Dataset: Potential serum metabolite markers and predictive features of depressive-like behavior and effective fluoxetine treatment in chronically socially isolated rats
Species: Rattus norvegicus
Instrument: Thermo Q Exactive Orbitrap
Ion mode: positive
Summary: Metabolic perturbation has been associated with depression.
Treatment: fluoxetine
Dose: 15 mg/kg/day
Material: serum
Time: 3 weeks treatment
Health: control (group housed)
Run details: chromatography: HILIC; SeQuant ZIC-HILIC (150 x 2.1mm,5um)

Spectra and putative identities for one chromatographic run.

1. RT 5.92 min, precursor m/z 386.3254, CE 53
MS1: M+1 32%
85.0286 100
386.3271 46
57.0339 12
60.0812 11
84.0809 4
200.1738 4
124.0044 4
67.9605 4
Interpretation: Composition C22H44NO4+; not identified further. Likely class: Fatty Acyls.
Assigned peaks: 57.0339 C3H5O+ | 60.0812 C3H10N+ | 84.0809 C5H10N+ | 85.0286 C4H5O2+ | 386.3271 precursor

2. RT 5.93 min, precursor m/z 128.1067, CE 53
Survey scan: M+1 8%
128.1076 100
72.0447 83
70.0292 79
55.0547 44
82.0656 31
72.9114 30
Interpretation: Composition C7H14NO+; not identified further.
Assigned peaks: 55.0547 C4H7+ (C3H7NO lost) | 70.0292 C3H4NO+ (C4H10 lost) | 72.0447 C3H6NO+ (C4H8 lost) | 82.0656 C5H8N+ (C2H6O lost) | 128.1076 precursor

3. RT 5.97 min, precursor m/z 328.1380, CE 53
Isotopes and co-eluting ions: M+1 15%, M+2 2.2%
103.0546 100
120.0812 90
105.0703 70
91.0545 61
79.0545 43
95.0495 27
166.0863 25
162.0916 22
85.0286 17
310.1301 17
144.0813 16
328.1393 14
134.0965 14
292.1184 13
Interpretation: C15H22NO7+; most likely C15H21NO7 as [M+H]+. No structure assigned.
Assigned peaks: 79.0545 C6H7+ | 85.0286 C4H5O2+ | 91.0545 C7H7+ | 95.0495 C6H7O+ | 103.0546 C8H7+ | 105.0703 C8H9+ | 120.0812 C8H10N+ | 134.0965 C9H12N+ | 144.0813 C10H10N+ | 162.0916 C10H12NO+ | 166.0863 C9H12NO2+ | 292.1184 C15H18NO5+ (2 H2O lost) | 310.1301 C15H20NO6+ (H2O lost) | 328.1393 precursor
Possible structures for C15H21NO7 [M+H]+ (probability): O=CC(NC(Cc1ccccc1)C(=O)O)C(O)C(O)C(O)CO (0.13) | O=C(O)C(Cc1ccccc1)NC1OC(CO)C(O)C(O)C1O (in silico) (0.05) | other (0.82)

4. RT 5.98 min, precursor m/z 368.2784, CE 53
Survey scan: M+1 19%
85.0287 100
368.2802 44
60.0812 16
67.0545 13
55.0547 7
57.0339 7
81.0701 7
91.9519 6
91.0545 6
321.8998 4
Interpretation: Composition C21H38NO4+; not identified further.
Assigned peaks: 55.0547 C4H7+ | 57.0339 C3H5O+ | 60.0812 C3H10N+ | 67.0545 C5H7+ | 81.0701 C6H9+ | 85.0287 C4H5O2+ | 91.0545 C7H7+ | 368.2802 precursor

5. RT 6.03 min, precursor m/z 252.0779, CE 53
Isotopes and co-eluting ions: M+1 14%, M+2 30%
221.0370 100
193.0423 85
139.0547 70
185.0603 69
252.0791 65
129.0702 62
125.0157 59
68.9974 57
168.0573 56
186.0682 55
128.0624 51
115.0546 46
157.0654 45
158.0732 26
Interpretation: Composition C13H15ClNO2+; not identified further.
Assigned peaks: 68.9974 C3HO2+ | 115.0546 C9H7+ | 125.0157 C7H6Cl+ | 128.0624 C10H8+• | 129.0702 C10H9+ | 139.0547 C11H7+ | 157.0654 C11H9O+ (C2H6ClNO lost) | 168.0573 C9H11ClN+ (C4H4O2 lost) | 185.0603 C9H12ClNO+• | 186.0682 C9H13ClNO+ (C4H2O lost) | 193.0423 C11H10ClO+ (C2H5NO lost) | 221.0370 C12H10ClO2+ (CH5N lost) | 252.0791 precursor

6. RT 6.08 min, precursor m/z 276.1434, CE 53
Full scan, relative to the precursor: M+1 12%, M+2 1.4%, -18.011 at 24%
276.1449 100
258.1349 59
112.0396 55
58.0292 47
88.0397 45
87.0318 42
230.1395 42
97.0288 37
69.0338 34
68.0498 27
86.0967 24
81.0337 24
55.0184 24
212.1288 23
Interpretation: Composition C12H22NO6+; not identified further.
Assigned peaks: 55.0184 C3H3O+ | 58.0292 C2H4NO+ | 68.0498 C4H6N+ | 69.0338 C4H5O+ | 81.0337 C5H5O+ | 86.0967 C5H12N+ | 88.0397 C3H6NO2+ | 97.0288 C5H5O2+ | 112.0396 C5H6NO2+ | 212.1288 C11H18NO3+ (CH2O2 + H2O lost) | 230.1395 C11H20NO4+ (CH2O2 lost) | 258.1349 C12H20NO5+ (H2O lost) | 276.1449 precursor
Possible structures for C12H23NO7 [M+H-H2O]+ (probability): CC(C)CC(NC(C=O)C(O)C(O)C(O)CO)C(=O)O (0.13) | other (0.87)

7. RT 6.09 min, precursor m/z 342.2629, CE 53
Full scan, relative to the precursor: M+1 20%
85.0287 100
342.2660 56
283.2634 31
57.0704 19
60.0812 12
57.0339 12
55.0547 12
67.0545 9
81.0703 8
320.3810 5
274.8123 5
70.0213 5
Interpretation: Composition C19H36NO4+; not identified further.
Assigned peaks: 55.0547 C4H7+ | 57.0339 C3H5O+ | 57.0704 C4H9+ | 60.0812 C3H10N+ | 67.0545 C5H7+ | 81.0703 C6H9+ | 85.0287 C4H5O2+ | 283.2634 C18H35O2+ (CHNO2 lost) | 342.2660 precursor

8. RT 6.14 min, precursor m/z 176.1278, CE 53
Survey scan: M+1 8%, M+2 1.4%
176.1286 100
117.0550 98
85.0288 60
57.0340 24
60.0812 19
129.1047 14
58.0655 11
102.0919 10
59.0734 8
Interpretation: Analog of Carnitine (C[N+](C)(C)CC(O)CC(=O)[O-]); mass difference +14.0157, +CH2. Likely C8H17NO3, observed as [M+H]+. Probably one more CH2 (methylated form or homolog); the site is not known. The link is tentative.
Assigned peaks: 57.0340 C3H5O+ | 58.0655 C3H8N+ | 60.0812 C3H10N+ | 85.0288 C4H5O2+ (C4H13NO lost) | 102.0919 C5H12NO+ (C3H6O2 lost) | 117.0550 C5H9O3+ (C3H9N lost) | 176.1286 precursor

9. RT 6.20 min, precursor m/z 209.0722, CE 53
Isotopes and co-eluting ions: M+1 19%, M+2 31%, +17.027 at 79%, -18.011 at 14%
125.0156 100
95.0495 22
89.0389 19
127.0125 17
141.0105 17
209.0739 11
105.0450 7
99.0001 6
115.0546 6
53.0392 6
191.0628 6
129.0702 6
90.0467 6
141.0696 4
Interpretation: Composition C12H14ClO+; not identified further.
Assigned peaks: 53.0392 C4H5+ | 89.0389 C7H5+ | 95.0495 C6H7O+ | 99.0001 C5H4Cl+ | 115.0546 C9H7+ (C3H7ClO lost) | 125.0156 C7H6Cl+ (C5H8O lost) | 129.0702 C10H9+ (C2H5ClO lost) | 141.0105 C7H6ClO+ (C5H8 lost) | 191.0628 C12H12Cl+ (H2O lost) | 209.0739 precursor
Possible structures for C12H13ClO [M+H]+ (probability): 6-(2-chlorophenyl)bicyclo[3.1.0]hexan-6-ol, OC1(c2ccccc2Cl)C2CCCC21 (0.05) | (2-chlorophenyl)-cyclopentylmethanone, O=C(c1ccccc1Cl)C1CCCC1 (0.04) | 1-(2-chlorophenyl)cyclopentane-1-carbaldehyde, O=CC1(c2ccccc2Cl)CCCC1 (0.04) | 2-(2-chlorophenyl)cyclohexan-1-one, O=C1CCCCC1c1ccccc1Cl (0.03) | other (0.84)

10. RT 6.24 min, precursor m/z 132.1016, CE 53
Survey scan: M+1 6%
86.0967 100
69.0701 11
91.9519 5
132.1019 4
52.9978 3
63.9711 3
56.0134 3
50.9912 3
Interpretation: C6H14NO2+; most likely C6H13NO2 as [M+H]+. No structure assigned. Likely class: Carboxylic acids and derivatives.
Assigned peaks: 69.0701 C5H9+ (CH5NO2 lost) | 86.0967 C5H12N+ (CH2O2 lost) | 132.1019 precursor
Possible structures for C6H13NO2 [M+H]+ (probability): Leucine, CC(C)CC(N)C(=O)O (0.33) | Isoleucine, CCC(C)C(N)C(=O)O (0.09) | Norleucine, CCCCC(N)C(=O)O (0.07) | other (0.51)

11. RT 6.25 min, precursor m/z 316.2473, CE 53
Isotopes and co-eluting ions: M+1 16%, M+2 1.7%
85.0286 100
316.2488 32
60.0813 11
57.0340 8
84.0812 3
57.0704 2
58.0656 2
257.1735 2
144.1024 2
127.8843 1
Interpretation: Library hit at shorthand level: CAR 10:0 | C17H33NO4 | [M+H]+. The spectrum gives chain length, not branching or attachment site.
Assigned peaks: 57.0340 C3H5O+ | 57.0704 C4H9+ | 60.0813 C3H10N+ | 84.0812 C5H10N+ | 85.0286 C4H5O2+ | 144.1024 C7H14NO2+ | 316.2488 precursor

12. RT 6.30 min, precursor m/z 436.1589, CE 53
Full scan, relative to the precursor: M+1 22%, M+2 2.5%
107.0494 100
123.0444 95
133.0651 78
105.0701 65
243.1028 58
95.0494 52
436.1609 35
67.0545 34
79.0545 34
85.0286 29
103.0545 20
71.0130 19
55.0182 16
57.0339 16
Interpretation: C21H26NO9+; most likely C21H22O9 as [M+NH4]+. No structure assigned.
Assigned peaks: 55.0182 C3H3O+ | 57.0339 C3H5O+ | 67.0545 C5H7+ | 71.0130 C3H3O2+ | 79.0545 C6H7+ | 85.0286 C4H5O2+ | 95.0494 C6H7O+ | 103.0545 C8H7+ | 105.0701 C8H9+ | 107.0494 C7H7O+ | 123.0444 C7H7O2+ | 133.0651 C9H9O+ | 243.1028 C15H15O3+ | 436.1609 precursor
Possible structures for C21H22O9 [M+NH4]+ (probability): Equol 7-O-glucuronide, O=C(O)C1OC(Oc2ccc3c(c2)OCC(c2ccc(O)cc2)C3)C(O)C(O)C1O (0.33) | Equol 4'-O-glucuronide, O=C(O)C1OC(Oc2ccc(C3COc4cc(O)ccc4C3)cc2)C(O)C(O)C1O (0.06) | other (0.61)

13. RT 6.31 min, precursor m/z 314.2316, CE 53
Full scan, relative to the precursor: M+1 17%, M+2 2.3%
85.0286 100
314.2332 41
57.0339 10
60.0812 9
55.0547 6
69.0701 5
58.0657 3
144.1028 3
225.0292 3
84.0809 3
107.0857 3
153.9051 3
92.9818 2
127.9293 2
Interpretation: Composition C17H32NO4+; not identified further.
Assigned peaks: 55.0547 C4H7+ | 57.0339 C3H5O+ | 60.0812 C3H10N+ | 69.0701 C5H9+ | 85.0286 C4H5O2+ | 314.2332 precursor

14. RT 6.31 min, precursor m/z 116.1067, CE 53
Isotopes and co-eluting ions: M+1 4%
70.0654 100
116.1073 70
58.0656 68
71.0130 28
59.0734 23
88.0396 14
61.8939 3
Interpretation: Composition C6H14NO+; not identified further.
Assigned peaks: 58.0656 C3H8N+ (C3H6O lost) | 70.0654 C4H8N+ (C2H6O lost) | 116.1073 precursor

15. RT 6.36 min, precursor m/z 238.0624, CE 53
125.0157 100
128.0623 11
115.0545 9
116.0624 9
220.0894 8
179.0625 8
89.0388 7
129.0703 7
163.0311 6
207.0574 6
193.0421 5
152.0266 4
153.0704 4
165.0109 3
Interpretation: Composition C12H13ClNO2+; not identified further.
Assigned peaks: 89.0388 C7H5+ | 115.0545 C9H7+ | 125.0157 C7H6Cl+ | 128.0623 C10H8+• | 129.0703 C10H9+ | 163.0311 C10H8Cl+ (C2H5NO2 lost) | 179.0625 C11H12Cl+ (CHNO2 lost) | 193.0421 C11H10ClO+ (CH3NO lost)

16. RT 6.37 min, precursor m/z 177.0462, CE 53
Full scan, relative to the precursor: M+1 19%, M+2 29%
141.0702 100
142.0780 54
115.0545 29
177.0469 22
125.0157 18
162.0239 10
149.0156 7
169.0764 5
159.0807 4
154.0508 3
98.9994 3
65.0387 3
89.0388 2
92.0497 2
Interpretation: Composition C11H10Cl+; not identified further. Possibly formed in the source.
Assigned peaks: 115.0545 C9H7+ (C2H3Cl lost) | 125.0157 C7H6Cl+ (C4H4 lost) | 141.0702 C11H9+ (HCl lost) | 142.0780 C11H10+• | 149.0156 C9H6Cl+ (C2H4 lost) | 177.0469 precursor

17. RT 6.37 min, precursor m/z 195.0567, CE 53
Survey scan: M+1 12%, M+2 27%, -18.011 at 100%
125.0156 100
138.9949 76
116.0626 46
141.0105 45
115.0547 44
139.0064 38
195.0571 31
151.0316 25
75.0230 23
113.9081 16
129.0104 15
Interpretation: Composition C11H12ClO+; not identified further.
Assigned peaks: 115.0547 C9H7+ (C2H5ClO lost) | 116.0626 C9H8+• | 125.0156 C7H6Cl+ (C4H6O lost) | 129.0104 C6H6ClO+ (C5H6 lost) | 138.9949 C7H4ClO+ (C4H8 lost) | 141.0105 C7H6ClO+ (C4H6 lost) | 151.0316 C9H8Cl+ (C2H4O lost) | 195.0571 precursor

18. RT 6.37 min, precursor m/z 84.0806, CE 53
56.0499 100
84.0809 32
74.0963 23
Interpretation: Composition C5H10N+; not identified further.
Assigned peaks: 56.0499 C3H6N+ (C2H4 lost) | 84.0809 precursor
Possible structures for C5H11NO [M+H-H2O]+ (probability): N-Butylformamide, CCCCNC=O (0.17) | Diethylformamide, CCN(C=O)CC (0.03) | other (0.80)

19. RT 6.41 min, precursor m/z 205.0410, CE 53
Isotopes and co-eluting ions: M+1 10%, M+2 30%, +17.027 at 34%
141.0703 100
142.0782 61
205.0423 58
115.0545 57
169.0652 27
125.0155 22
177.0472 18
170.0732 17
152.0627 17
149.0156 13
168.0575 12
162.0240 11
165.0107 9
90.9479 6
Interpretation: Composition C12H10ClO+; not identified further.
Assigned peaks: 115.0545 C9H7+ (C3H3ClO lost) | 125.0155 C7H6Cl+ (C5H4O lost) | 141.0703 C11H9+ (CHClO lost) | 142.0782 C11H10+• | 149.0156 C9H6Cl+ (C3H4O lost) | 152.0627 C12H8+• | 162.0240 C10H7Cl+• | 165.0107 C9H6ClO+ (C3H4 lost) | 169.0652 C12H9O+ (HCl lost) | 170.0732 C12H10O+• | 177.0472 C11H10Cl+ (CO lost) | 205.0423 precursor
Possible structures (probability): Clc1ccccc1C=Cc1ccco1 as [M+H]+ (in silico) (0.13) | 1-(7-chloro-1-benzofuran-2-yl)but-3-en-1-ol, C=CCC(O)c1cc2cccc(Cl)c2o1 as [M+H-H2O]+ (0.09) | 2-[(E)-2-(4-chlorophenyl)ethenyl]furan, Clc1ccc(C=Cc2ccco2)cc1 as [M+H]+ (0.08) | (7-chloro-1-benzofuran-2-yl)-cyclopropylmethanol, OC(c1cc2cccc(Cl)c2o1)C1CC1 as [M+H-H2O]+ (0.07) | other (0.63)

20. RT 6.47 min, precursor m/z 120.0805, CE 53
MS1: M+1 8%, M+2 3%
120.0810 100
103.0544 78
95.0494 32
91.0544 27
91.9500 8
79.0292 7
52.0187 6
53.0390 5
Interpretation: Composition C8H10N+; not identified further.
Assigned peaks: 52.0187 C3H2N+ (C5H8 lost) | 53.0390 C4H5+ (C4H5N lost) | 91.0544 C7H7+ (CH3N lost) | 103.0544 C8H7+ (NH3 lost) | 120.0810 precursor

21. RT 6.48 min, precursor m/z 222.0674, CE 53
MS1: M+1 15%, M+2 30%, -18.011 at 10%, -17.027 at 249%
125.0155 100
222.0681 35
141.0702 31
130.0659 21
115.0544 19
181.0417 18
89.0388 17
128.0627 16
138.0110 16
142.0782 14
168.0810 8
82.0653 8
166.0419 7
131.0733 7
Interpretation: Composition C12H13ClNO+; not identified further.
Assigned peaks: 82.0653 C5H8N+ | 89.0388 C7H5+ | 115.0544 C9H7+ | 125.0155 C7H6Cl+ (C5H7NO lost) | 128.0627 C10H8+• | 130.0659 C9H8N+ (C3H5ClO lost) | 138.0110 C7H5ClN+ (C5H8O lost) | 141.0702 C11H9+ (CH4ClNO lost) | 142.0782 C11H10+• | 166.0419 C9H9ClN+ (C3H4O lost) | 168.0810 C12H10N+ (H3ClO lost) | 181.0417 C10H10ClO+ (C2H3N lost) | 222.0681 precursor

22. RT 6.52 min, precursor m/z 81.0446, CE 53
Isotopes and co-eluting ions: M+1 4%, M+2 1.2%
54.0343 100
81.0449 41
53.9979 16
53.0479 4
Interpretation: C4H5N2+; most likely C4H4N2 as [M+H]+. No structure assigned.
Assigned peaks: 54.0343 C3H4N+ (HCN lost) | 81.0449 precursor
Possible structures for C4H4N2 [M+H]+ (probability): Pyrimidine, c1cncnc1 (0.30) | Pyrazine, c1cnccn1 (0.26) | Pyridazine, c1ccnnc1 (0.08) | other (0.36)

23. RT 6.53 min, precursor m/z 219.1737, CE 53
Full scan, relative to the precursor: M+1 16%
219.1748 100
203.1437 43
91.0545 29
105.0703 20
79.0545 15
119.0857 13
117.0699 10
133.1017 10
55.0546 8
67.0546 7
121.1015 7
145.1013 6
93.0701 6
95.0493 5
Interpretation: Composition C15H23O+; not identified further.
Assigned peaks: 55.0546 C4H7+ | 67.0546 C5H7+ | 79.0545 C6H7+ | 91.0545 C7H7+ | 93.0701 C7H9+ | 95.0493 C6H7O+ | 105.0703 C8H9+ | 117.0699 C9H9+ | 119.0857 C9H11+ | 121.1015 C9H13+ (C6H10O lost) | 133.1017 C10H13+ (C5H10O lost) | 145.1013 C11H13+ (C4H10O lost) | 203.1437 C14H19O+ (CH4 lost) | 219.1748 precursor

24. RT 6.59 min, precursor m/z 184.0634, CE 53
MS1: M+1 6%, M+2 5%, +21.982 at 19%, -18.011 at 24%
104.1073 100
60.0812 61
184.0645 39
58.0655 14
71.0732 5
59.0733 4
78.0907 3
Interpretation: Composition C5H14NO4S+; not identified further.
Assigned peaks: 58.0655 C3H8N+ | 60.0812 C3H10N+ | 104.1073 C5H14NO+ (SO3 lost) | 184.0645 precursor

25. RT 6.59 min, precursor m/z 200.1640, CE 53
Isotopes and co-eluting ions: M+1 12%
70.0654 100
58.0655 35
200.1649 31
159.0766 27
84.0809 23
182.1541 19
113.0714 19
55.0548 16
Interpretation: Composition C11H22NO2+; not identified further.
Assigned peaks: 55.0548 C4H7+ | 58.0655 C3H8N+ | 70.0654 C4H8N+ | 84.0809 C5H10N+ | 182.1541 C11H20NO+ (H2O lost) | 200.1649 precursor

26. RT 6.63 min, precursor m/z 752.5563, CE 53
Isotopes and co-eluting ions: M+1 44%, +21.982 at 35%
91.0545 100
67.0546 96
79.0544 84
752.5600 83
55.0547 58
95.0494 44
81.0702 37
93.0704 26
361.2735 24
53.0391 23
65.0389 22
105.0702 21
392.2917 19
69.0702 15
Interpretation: Composition C43H79NO7P+; not identified further.
Assigned peaks: 53.0391 C4H5+ | 55.0547 C4H7+ | 65.0389 C5H5+ | 67.0546 C5H7+ | 69.0702 C5H9+ | 79.0544 C6H7+ | 81.0702 C6H9+ | 91.0545 C7H7+ | 93.0704 C7H9+ | 95.0494 C6H7O+ | 105.0702 C8H9+ | 752.5600 precursor

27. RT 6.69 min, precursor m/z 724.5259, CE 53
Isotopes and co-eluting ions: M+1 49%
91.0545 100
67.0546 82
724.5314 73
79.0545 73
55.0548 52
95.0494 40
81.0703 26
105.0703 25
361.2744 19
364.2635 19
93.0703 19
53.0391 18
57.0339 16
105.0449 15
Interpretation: Composition C41H75NO7P+; not identified further.
Assigned peaks: 53.0391 C4H5+ | 55.0548 C4H7+ | 57.0339 C3H5O+ | 67.0546 C5H7+ | 79.0545 C6H7+ | 81.0703 C6H9+ | 91.0545 C7H7+ | 93.0703 C7H9+ | 95.0494 C6H7O+ | 105.0703 C8H9+ | 361.2744 C23H37O3+ | 364.2635 C25H34NO+ | 724.5314 precursor

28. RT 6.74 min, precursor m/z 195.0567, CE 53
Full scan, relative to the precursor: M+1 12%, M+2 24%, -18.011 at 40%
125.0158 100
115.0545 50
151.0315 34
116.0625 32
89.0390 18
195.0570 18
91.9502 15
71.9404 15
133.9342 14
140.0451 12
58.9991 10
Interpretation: Composition C11H12ClO+; not identified further.
Assigned peaks: 89.0390 C7H5+ | 115.0545 C9H7+ (C2H5ClO lost) | 116.0625 C9H8+• | 125.0158 C7H6Cl+ (C4H6O lost) | 151.0315 C9H8Cl+ (C2H4O lost) | 195.0570 precursor
Possible structures for C11H13ClO2 [M+H-H2O]+ (probability): 2-(4-chlorophenyl)oxan-2-ol, OC1(c2ccc(Cl)cc2)CCCCO1 (0.32) | 5-(4-chlorophenyl)pentanoic acid, O=C(O)CCCCc1ccc(Cl)cc1 (0.03) | other (0.65)

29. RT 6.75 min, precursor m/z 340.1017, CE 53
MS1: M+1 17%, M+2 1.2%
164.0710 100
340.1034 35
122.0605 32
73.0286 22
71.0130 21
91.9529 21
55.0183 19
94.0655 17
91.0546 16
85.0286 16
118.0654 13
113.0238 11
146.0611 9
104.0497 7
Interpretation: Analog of Acetaminophen glucuronide (CC(=O)Nc1ccc(OC2OC(C(=O)O)C(O)C(O)C2O)cc1); mass difference +12.0000, +C. Likely C15H17NO8, observed as [M+H]+. The link is tentative.
Assigned peaks: 55.0183 C3H3O+ | 71.0130 C3H3O2+ | 73.0286 C3H5O2+ | 85.0286 C4H5O2+ | 94.0655 C6H8N+ | 104.0497 C7H6N+ | 113.0238 C5H5O3+ | 122.0605 C7H8NO+ | 146.0611 C9H8NO+ | 164.0710 C9H10NO2+ | 340.1034 precursor

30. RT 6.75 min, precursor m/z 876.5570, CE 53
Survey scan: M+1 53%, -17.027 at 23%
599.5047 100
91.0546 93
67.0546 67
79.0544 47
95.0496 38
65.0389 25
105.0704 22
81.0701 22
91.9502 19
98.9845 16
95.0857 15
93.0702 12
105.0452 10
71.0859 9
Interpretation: Lipid: PI 36:4 (C45H79O13P, [M+NH4]+).
Assigned peaks: 65.0389 C5H5+ | 67.0546 C5H7+ | 71.0859 C5H11+ | 79.0544 C6H7+ | 81.0701 C6H9+ | 91.0546 C7H7+ | 93.0702 C7H9+ | 95.0496 C6H7O+ | 95.0857 C7H11+ | 98.9845 H4O4P+ | 105.0704 C8H9+ | 599.5047 C39H67O4+

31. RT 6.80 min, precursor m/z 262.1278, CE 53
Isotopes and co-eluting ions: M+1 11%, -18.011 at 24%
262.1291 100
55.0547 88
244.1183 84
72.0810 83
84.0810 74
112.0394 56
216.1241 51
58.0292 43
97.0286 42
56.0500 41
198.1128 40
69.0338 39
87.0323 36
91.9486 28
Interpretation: Composition C11H20NO6+; not identified further.
Assigned peaks: 55.0547 C4H7+ | 56.0500 C3H6N+ | 58.0292 C2H4NO+ | 69.0338 C4H5O+ | 72.0810 C4H10N+ | 84.0810 C5H10N+ | 97.0286 C5H5O2+ | 112.0394 C5H6NO2+ | 198.1128 C10H16NO3+ (CH2O2 + H2O lost) | 216.1241 C10H18NO4+ (CH2O2 lost) | 244.1183 C11H18NO5+ (H2O lost) | 262.1291 precursor
Possible structures for C11H21NO7 [M+H-H2O]+ (probability): CC(C)C(NC(C=O)C(O)C(O)C(O)CO)C(=O)O (0.15) | CC(C)C(N)C(=O)C(=O)C(O)C(O)C(O)C(O)CO (0.11) | other (0.74)

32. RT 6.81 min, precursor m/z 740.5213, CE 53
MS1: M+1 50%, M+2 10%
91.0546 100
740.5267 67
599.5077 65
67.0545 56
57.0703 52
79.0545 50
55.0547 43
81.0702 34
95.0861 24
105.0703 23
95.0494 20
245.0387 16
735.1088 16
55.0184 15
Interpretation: Fragments are those of a phosphatidylethanolamine. Mass fits PE 36:4, C41H74NO8P, as [M+H]+. Sum composition; the individual chains are not resolved.
Assigned peaks: 55.0184 C3H3O+ | 55.0547 C4H7+ | 57.0703 C4H9+ | 67.0545 C5H7+ | 79.0545 C6H7+ | 81.0702 C6H9+ | 91.0546 C7H7+ | 95.0494 C6H7O+ | 95.0861 C7H11+ | 105.0703 C8H9+ | 740.5267 precursor

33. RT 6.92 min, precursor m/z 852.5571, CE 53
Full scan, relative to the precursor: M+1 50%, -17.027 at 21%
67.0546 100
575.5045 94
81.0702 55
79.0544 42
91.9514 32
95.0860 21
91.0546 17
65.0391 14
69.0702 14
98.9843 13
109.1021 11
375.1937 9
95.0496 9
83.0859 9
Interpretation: PI 34:2, C43H79O13P, [M+NH4]+; phosphatidylinositol by its class-specific fragments.
Assigned peaks: 65.0391 C5H5+ | 67.0546 C5H7+ | 69.0702 C5H9+ | 79.0544 C6H7+ | 81.0702 C6H9+ | 83.0859 C6H11+ | 91.0546 C7H7+ | 95.0496 C6H7O+ | 95.0860 C7H11+ | 98.9843 H4O4P+ | 109.1021 C8H13+ | 375.1937 C18H32O6P+ | 575.5045 C37H67O4+
